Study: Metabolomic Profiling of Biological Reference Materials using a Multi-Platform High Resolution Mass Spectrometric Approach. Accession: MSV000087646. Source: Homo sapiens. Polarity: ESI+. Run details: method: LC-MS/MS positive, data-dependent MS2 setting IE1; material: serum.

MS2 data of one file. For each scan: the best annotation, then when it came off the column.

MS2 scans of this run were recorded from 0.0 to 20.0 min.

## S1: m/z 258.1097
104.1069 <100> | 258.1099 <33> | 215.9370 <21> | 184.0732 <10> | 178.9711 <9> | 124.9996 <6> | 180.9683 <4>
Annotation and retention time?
Fragments: 184.0732 C5H15NO4P+, 124.9996 C2H6O4P+, 104.1069 C5H14NO+. Glycero-3-phosphocholine, C8H20NO6P, [M+H]+, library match (level 2). SMILES [N+](C)(C)(C)CCOP(=O)([O-])OCC(O)CO. Class: Lipids and lipid-like molecules / Glycerophospholipids. Elutes at 11.9 min.

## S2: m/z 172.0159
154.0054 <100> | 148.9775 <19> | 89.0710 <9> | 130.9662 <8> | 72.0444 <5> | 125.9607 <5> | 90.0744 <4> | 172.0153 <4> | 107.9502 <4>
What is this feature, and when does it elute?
Assigned ions: 154.0054 C7H5ClNO+, 72.0444 C3H6NO+. C7H7ClNO2+; most likely C7H6ClNO2 as [M+H]+. No structure assigned. Class: Benzene and substituted derivatives. Elutes at 12.3 min.
Structure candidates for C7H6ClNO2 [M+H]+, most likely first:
  2-amino-5-chlorobenzoic acid, Nc1ccc(Cl)cc1C(=O)O, p=22%
  2-Amino-3-chlorobenzoic acid, Nc1c(Cl)cccc1C(=O)O, p=12%
  2-Amino-4-chlorobenzoic acid, Nc1cc(Cl)ccc1C(=O)O, p=12%
  something else, p=54%

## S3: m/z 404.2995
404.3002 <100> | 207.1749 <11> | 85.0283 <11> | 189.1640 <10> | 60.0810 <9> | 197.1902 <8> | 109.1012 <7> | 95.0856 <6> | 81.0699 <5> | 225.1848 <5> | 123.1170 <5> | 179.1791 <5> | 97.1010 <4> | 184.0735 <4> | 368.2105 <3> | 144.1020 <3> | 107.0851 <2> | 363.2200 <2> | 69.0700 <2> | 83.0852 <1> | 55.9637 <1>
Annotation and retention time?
Fragment formulas: 207.1749 C14H23O+, 189.1640 C14H21+, 85.0283 C4H5O2+, 60.0810 C3H10N+. Lipid: CAR 14:0;O2 (C21H41NO6, [M+H]+). Elutes at 12.5 min.

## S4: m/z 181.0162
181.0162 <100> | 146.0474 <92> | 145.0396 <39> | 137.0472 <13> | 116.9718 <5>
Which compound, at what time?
Tentative composition C8H6ClN2O+. Elutes at 12.5 min.

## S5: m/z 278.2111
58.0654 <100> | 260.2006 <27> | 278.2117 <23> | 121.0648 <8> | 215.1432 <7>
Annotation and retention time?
Main product ions: 260.2006 C17H26NO+, 121.0648 C8H9O+, 58.0654 C3H8N+. [M+H]+ of C17H27NO2: Venlafaxine, COc1ccc(C(CN(C)C)C2(O)CCCCC2)cc1. Class: Phenol ethers. Elutes at 11.0 min.
Structure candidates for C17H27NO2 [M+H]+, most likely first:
  Venlafaxine, COc1ccc(C(CN(C)C)C2(O)CCCCC2)cc1, p=93%
  something else, p=7%

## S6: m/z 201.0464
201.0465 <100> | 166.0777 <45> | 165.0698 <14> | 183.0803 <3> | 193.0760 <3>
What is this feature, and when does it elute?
The ion is C13H10Cl+. Elutes at 11.4 min.

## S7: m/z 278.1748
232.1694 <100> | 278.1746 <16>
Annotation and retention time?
C16H24NO3+; most likely C16H23NO3 as [M+H]+. No structure assigned. Elutes at 11.7 min.

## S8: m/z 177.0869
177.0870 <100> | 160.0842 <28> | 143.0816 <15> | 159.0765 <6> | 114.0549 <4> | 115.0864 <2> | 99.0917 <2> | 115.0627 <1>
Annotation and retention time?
Main product ions: 159.0765 C6H11N2O3+, 115.0864 C5H11N2O+, 114.0549 C5H8NO2+. The ion is C6H13N2O4+. Elutes at 11.4 min.

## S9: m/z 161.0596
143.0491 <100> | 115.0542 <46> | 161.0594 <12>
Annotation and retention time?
Fragments: 143.0491 C10H7O+, 115.0542 C9H7+. C10H9O2+; most likely C10H8O2 as [M+H]+. No structure assigned. Elutes at 10.7 min.

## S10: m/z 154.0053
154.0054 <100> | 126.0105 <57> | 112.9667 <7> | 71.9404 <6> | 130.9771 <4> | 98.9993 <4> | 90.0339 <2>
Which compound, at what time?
Main product ions: 126.0105 C6H5ClN+, 98.9993 C5H4Cl+. The ion is C7H5ClNO+. Elutes at 12.3 min.
Structure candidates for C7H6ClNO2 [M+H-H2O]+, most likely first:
  2-amino-5-chlorobenzoic acid, Nc1ccc(Cl)cc1C(=O)O, p=13%
  2-Amino-4-chlorobenzoic acid, Nc1cc(Cl)ccc1C(=O)O, p=5%
  2-Amino-3-chlorobenzoic acid, Nc1c(Cl)cccc1C(=O)O, p=3%
  something else, p=79%

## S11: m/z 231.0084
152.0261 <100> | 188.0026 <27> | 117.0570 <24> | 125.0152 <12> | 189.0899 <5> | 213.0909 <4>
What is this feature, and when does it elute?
C9H9Cl2N2O+; most likely C9H8Cl2N2O as [M+H]+. No structure assigned. Elutes at 11.3 min.

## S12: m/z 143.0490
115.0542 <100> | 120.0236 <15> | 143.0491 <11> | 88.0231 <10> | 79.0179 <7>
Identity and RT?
Fragment formulas: 115.0542 C9H7+, 79.0179 C5H3O+. The ion is C10H7O+. Elutes at 10.7 min.

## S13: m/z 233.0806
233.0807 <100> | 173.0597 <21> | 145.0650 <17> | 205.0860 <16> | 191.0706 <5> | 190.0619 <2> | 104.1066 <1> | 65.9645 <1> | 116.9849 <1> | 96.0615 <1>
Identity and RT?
Fragment formulas: 205.0860 C12H13O3+, 173.0597 C11H9O2+, 145.0650 C10H9O+. C13H13O4+; most likely C13H12O4 as [M+H]+. No structure assigned. Class: Naphthalenes. Elutes at 10.9 min.
Structure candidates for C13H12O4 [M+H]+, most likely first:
  6-hydroxy-4,5-dimethoxynaphthalene-2-carbaldehyde, COc1cc(C=O)cc2ccc(O)c(OC)c12, p=26%
  4-hydroxy-3,8-dimethoxynaphthalene-1-carbaldehyde, COc1cc(C=O)c2c(OC)cccc2c1O, p=11%
  6-hydroxy-5,7-dimethoxynaphthalene-2-carbaldehyde, COc1cc2cc(C=O)ccc2c(OC)c1O, p=7%
  6-hydroxy-4,7-dimethoxynaphthalene-1-carbaldehyde, COc1cc2c(C=O)ccc(OC)c2cc1O, p=4%
  something else, p=52%

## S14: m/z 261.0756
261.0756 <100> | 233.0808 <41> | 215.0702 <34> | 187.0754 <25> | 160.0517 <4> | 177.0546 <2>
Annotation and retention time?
Fragment formulas: 233.0808 C13H13O4+, 215.0702 C13H11O3+, 187.0754 C12H11O2+, 177.0546 C10H9O3+. The ion is C14H13O5+. Elutes at 12.2 min.

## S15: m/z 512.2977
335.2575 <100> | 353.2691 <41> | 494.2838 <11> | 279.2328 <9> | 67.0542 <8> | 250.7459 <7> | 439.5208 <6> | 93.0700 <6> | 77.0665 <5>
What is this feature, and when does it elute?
Fragments: 353.2691 C21H37O4+, 335.2575 C21H35O3+, 93.0700 C7H9+, 67.0542 C5H7+. The ion is C23H47NO9P+. Class: Glycerophospholipids. Elutes at 12.3 min.

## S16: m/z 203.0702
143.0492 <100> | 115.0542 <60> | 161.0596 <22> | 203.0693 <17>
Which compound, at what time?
Peaks explained: 143.0492 C10H7O+, 115.0542 C9H7+. The ion is C12H11O3+. Elutes at 10.8 min.
